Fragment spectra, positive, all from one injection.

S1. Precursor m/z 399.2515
399.252:5[precursor] 300.166:5 299.163:31[C12H28O6P+] 200.077:7 199.074:100[C6H16O5P+] 143.011:20[C2H8O5P+] 125.000:6[C2H6O4P+] 101.096:49[C6H13O+] 98.984:16[H4O4P+] 83.086:35[C6H11+] 59.050:7[C3H7O+] 58.074:3 57.070:71[C4H9+] 55.055:28[C4H7+]
-> C18H39O7P, seen as [M+H]+; assigned to Tri(butoxyethyl)phosphate, CCCCOCCOP(=O)(OCCOCCCC)OCCOCCCC. Likely class: Organic phosphoric acids and derivatives. Eluted at 5.3 min.
Structure candidates for C18H39O7P [M+H]+, most likely first: Tri(butoxyethyl)phosphate, CCCCOCCOP(=O)(OCCOCCCC)OCCOCCCC, p=0.97; other, p=0.03

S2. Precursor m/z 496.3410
496.341:9[precursor] 478.330:4[C24H49NO6P+ (H2O lost)] 313.274:2 185.078:6 184.074:100[C5H15NO4P+] 125.000:7[C2H6O4P+] 105.111:5 104.107:88[C5H14NO+] 86.097:19[C5H12N+] 60.081:6[C3H10N+]
-> lysophosphatidylcholine; LPC 16:0; C24H50NO7P; [M+H]+. Eluted at 5.1 min.

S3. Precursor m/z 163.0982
150.067:6 149.072:9 148.088:24 142.968:11 126.067:6 125.083:49[C5H9N4+ (C3H2 lost)] 125.072:18 124.088:100[C6H10N3+ (C2HN lost)] 123.092:7[C7H11N2+ (CN2 lost)] 120.081:80 107.061:7[C6H7N2+ (C2H4N2 lost)] 84.960:20 83.061:39[C4H7N2+ (C4H4N2 lost)] 59.061:12[C2H7N2+]
-> Composition C8H11N4+; not identified further. Eluted at 5.2 min.

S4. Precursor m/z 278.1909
278.191:100[precursor] 234.136:9 233.133:39[C18H17+ (C2H7N lost)] 218.109:8[C17H14+•] 205.102:6[C16H13+ (C4H11N lost)] 191.086:15[C15H11+ (C5H13N lost)] 179.086:4[C14H11+ (C6H13N lost)] 155.086:9[C12H11+] 118.074:4 117.070:28[C9H9+] 105.070:30[C8H9+] 91.054:42[C7H7+ benzyl/tropylium] 84.081:12[C5H10N+] 58.066:4[C3H8N+ dimethyliminium]
-> Level 2: Amitriptyline | C20H23N | [M+H]+ | CN(C)CCC=C1c2ccccc2CCc2ccccc21. Belongs to Benzenoids / Dibenzocycloheptenes. Eluted at 4.7 min.

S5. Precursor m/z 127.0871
127.087:94[precursor] 110.060:12[C6H8NO+ (NH3 lost)] 100.076:14[C5H10NO+ (HCN lost)] 88.076:25[C4H10NO+ (C2HN lost)] 87.092:21 87.056:16[C3H7N2O+ (C3H4 lost)] 86.060:46[C4H8NO+ (C2H3N lost)] 85.076:53[C4H9N2+ (C2H2O lost)] 85.040:42[C3H5N2O+ (C3H6 lost)] 84.045:19[C4H6NO+ (C2H5N lost)] 82.065:100[C5H8N+ (CH3NO lost)] 69.034:33[C4H5O+ (C2H6N2 lost)] 59.061:83[C2H7N2+ (C4H4O lost)] 58.066:16[C3H8N+ (C3H3NO lost)]
-> Composition C6H11N2O+; not identified further. Eluted at 5.4 min.

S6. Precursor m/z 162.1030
162.103:100[precursor] 135.092:3[C8H11N2+ (HCN lost)] 123.080:10[C6H9N3+•] 123.045:3 122.072:21[C6H8N3+ (C3H4 lost)] 122.060:3 121.077:7[C7H9N2+ (C2H3N lost)] 121.065:6 120.056:3[C6H6N3+ (C3H6 lost)] 118.066:3[C8H8N+ (CH4N2 lost)] 116.071:3 105.070:3[C8H9+ (CH3N3 lost)] 105.034:7 95.061:3[C5H7N2+ (C4H5N lost)]
-> Composition C9H12N3+; not identified further. Eluted at 5.1 min.

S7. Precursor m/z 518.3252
518.324:5[precursor] 460.253:8 459.249:30[C21H41NaO7P+ (C3H9N lost)] 314.277:2 313.275:7[C19H37O3+] 184.074:4 146.982:18[C2H5NaO4P+] 105.111:4 104.107:100[C5H14NO+] 86.097:13[C5H12N+]
-> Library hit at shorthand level: LPC 16:0 | C24H50NO7P | [M+Na]+. Compound class: lysophosphatidylcholine. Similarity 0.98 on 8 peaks. Eluted at 5.1 min.

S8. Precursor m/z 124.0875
124.088:100[precursor] 108.045:1 107.061:7[C6H7N2+ (NH3 lost)] 97.076:1[C5H9N2+ (HCN lost)] 96.045:3 90.020:1 84.081:1[C5H10N+ (CN2 lost)] 84.056:2[C3H6N3+ (C3H4 lost)] 84.045:6 83.061:6[C4H7N2+ (C2H3N lost)] 82.066:1[C5H8N+ (CH2N2 lost)] 81.015:2 80.050:1[C5H6N+ (CH4N2 lost)] 79.018:1
-> Composition C6H10N3+; not identified further. Likely class: Diazines. Eluted at 5.0 min.

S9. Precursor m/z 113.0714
113.071:100[precursor] 96.081:18 96.045:36[C5H6NO+ (NH3 lost)] 96.008:21 86.060:16[C4H8NO+ (HCN lost)] 73.076:15 72.081:22 72.045:17[C3H6NO+ (C2H3N lost)] 71.061:12[C3H7N2+ (C2H2O lost)] 71.030:12 70.066:49[C4H8N+ (HNCO lost)] 70.029:43[C3H4NO+ (C2H5N lost)] 68.050:47[C4H6N+ (CH3NO lost)] 59.061:56[C2H7N2+ (C3H2O lost)]
-> Ion formula probably C5H9N2O+. Eluted at 5.3 min.

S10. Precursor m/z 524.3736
524.375:3[precursor] 341.306:13[C21H41O3+] 185.078:5 184.074:100[C5H15NO4P+] 155.011:5[C3H8O5P+] 125.000:5[C2H6O4P+] 106.050:3 104.107:33[C5H14NO+] 88.040:8[C3H6NO2+] 86.097:12[C5H12N+] 71.086:2 60.081:4 60.045:2 57.070:3
-> Fragments are those of a lysophosphatidylcholine. Mass fits LPC 18:0, C26H54NO7P, as [M+H]+. Eluted at 5.3 min.

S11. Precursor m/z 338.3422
338.342:100[precursor] 321.316:31[C22H41O+ (NH3 lost)] 303.305:28[C22H39+ (H2O + NH3 lost)] 135.117:36[C10H15+] 121.102:32[C9H13+] 111.117:40[C8H15+] 109.102:35[C8H13+] 97.101:67[C7H13+] 95.086:46[C7H11+] 83.086:75[C6H11+] 81.070:43[C6H9+] 71.086:40[C5H11+] 69.070:62[C5H9+] 57.070:53[C4H9+]
-> [M+H]+ of FA 22:1 amide, C22H43NO; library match, given at the level the spectrum supports. Compound class: fatty acid amide. Eluted at 5.6 min.

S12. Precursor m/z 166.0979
166.098:67[precursor] 150.067:11[C7H8N3O+ (CH4 lost)] 149.083:9 149.071:11[C8H9N2O+ (NH3 lost)] 148.087:13[C8H10N3+ (H2O lost)] 126.067:16[C5H8N3O+ (C3H4 lost)] 125.083:71 125.072:21[C6H9N2O+ (C2H3N lost)] 124.087:100[C6H10N3+ (C2H2O lost)] 120.081:75 107.061:6[C6H7N2+ (C2H5NO lost)] 84.045:6[C4H6NO+ (C4H6N2 lost)] 83.061:21[C4H7N2+ (C4H5NO lost)] 59.061:11[C2H7N2+]
-> Composition C8H12N3O+; not identified further. Eluted at 5.5 min.

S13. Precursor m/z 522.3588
522.358:2[precursor] 185.078:4 184.074:100[C5H15NO4P+] 125.001:5[C2H6O4P+] 104.107:21[C5H14NO+] 86.097:13[C5H12N+] 60.081:3
-> Level 3: LPC 18:1 | C26H52NO7P | [M+H]+. Eluted at 5.1 min.

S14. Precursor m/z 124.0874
124.087:100[precursor] 107.061:5[C6H7N2+ (NH3 lost)] 97.076:1[C5H9N2+ (HCN lost)] 84.056:2[C3H6N3+ (C3H4 lost)] 84.045:5 83.061:6[C4H7N2+ (C2H3N lost)]
-> Composition C6H10N3+; not identified further. Eluted at 5.5 min.

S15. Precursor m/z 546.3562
546.357:8[precursor] 488.284:7 487.281:25[C23H45NaO7P+ (C3H9N lost)] 341.306:7[C21H41O3+] 291.232:4 146.982:17[C2H5NaO4P+] 133.087:7 121.065:4 105.111:5 104.107:100[C5H14NO+] 89.060:15 86.097:15[C5H12N+] 85.101:4[C6H13+] 71.086:7[C5H11+]
-> C26H54NO7P, seen as [M+Na]+: LPC 18:0. (lysophosphatidylcholine). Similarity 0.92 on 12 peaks. Eluted at 5.4 min.

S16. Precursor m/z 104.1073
104.107:100[precursor] 87.044:2 86.060:1 64.016:6 61.085:1 61.011:1 60.081:16[C3H10N+ (C2H4O lost)] 60.045:2[C2H6NO+ (C3H8 lost)] 59.069:1 58.066:11[C3H8N+ (C2H6O lost)]
-> Composition C5H14NO+; not identified further. Likely class: Organonitrogen compounds. Possibly formed in the source. Eluted at 5.5 min.

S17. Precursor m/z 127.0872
127.087:48[precursor] 100.076:16[C5H10NO+ (HCN lost)] 88.076:14[C4H10NO+ (C2HN lost)] 87.055:10[C3H7N2O+ (C3H4 lost)] 86.060:42[C4H8NO+ (C2H3N lost)] 85.076:23[C4H9N2+ (C2H2O lost)] 85.040:22[C3H5N2O+ (C3H6 lost)] 85.007:15 84.045:17[C4H6NO+ (C2H5N lost)] 82.065:100[C5H8N+ (CH3NO lost)] 69.034:18[C4H5O+ (C2H6N2 lost)] 59.061:38[C2H7N2+ (C4H4O lost)] 58.066:10[C3H8N+ (C3H3NO lost)] 55.055:13[C4H7+ (C2H4N2O lost)]
-> Composition C6H11N2O+; not identified further. Eluted at 5.0 min.

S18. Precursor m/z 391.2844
373.275:42[C24H37O3+ (H2O lost)] 356.267:10 355.264:88[C24H35O2+ (2 H2O lost)] 338.256:12 337.253:25[C24H33O+ (3 H2O lost)] 310.261:27 309.258:87[C23H33+ (CH6O4 lost)] 215.180:11[C16H23+] 199.149:23[C15H19+] 159.117:12[C12H15+] 149.133:20[C11H17+] 149.024:100[C8H5O3+] 145.102:60[C11H13+] 71.086:21
-> Tentative: 12-Ketolithocholic acid (C24H38O4, [M+H]+), CC(CCC(=O)O)C1CCC2C3CCC4CC(O)CCC4(C)C3CC(=O)C12C, or a close isomer. Class: Lipids and lipid-like molecules > Steroids and steroid derivatives. Eluted at 4.7 min.

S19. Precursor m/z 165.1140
165.114:38[precursor] 149.083:6[C7H9N4+ (CH4 lost)] 149.071:7 148.087:25[C8H10N3+ (NH3 lost)] 126.067:5 125.083:44[C5H9N4+ (C3H4 lost)] 125.072:19 124.087:100[C6H10N3+ (C2H3N lost)] 123.092:7[C7H11N2+ (CH2N2 lost)] 121.085:4 120.081:66 107.061:7[C6H7N2+ (C2H6N2 lost)] 83.061:43[C4H7N2+ (C4H6N2 lost)] 59.061:14[C2H7N2+]
-> Composition C8H13N4+; not identified further. Eluted at 5.4 min.

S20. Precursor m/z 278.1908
278.191:100[precursor] 234.136:10 233.133:45[C18H17+ (C2H7N lost)] 219.057:5 218.109:8[C17H14+•] 205.102:6[C16H13+ (C4H11N lost)] 191.086:15[C15H11+ (C5H13N lost)] 179.087:3[C14H11+ (C6H13N lost)] 155.086:10[C12H11+] 117.070:28[C9H9+] 105.070:31[C8H9+] 91.054:38[C7H7+] 84.081:10[C5H10N+] 58.066:3[C3H8N+]
-> Composition C20H24N+; not identified further. Likely class: Dibenzocycloheptenes. Eluted at 5.6 min.

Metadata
Organism: Mus musculus
Acquired on: Q-Exactive
Material: feces
Genotype: Apoe knockout
Study: ApoEKO IHC mousegut
Repository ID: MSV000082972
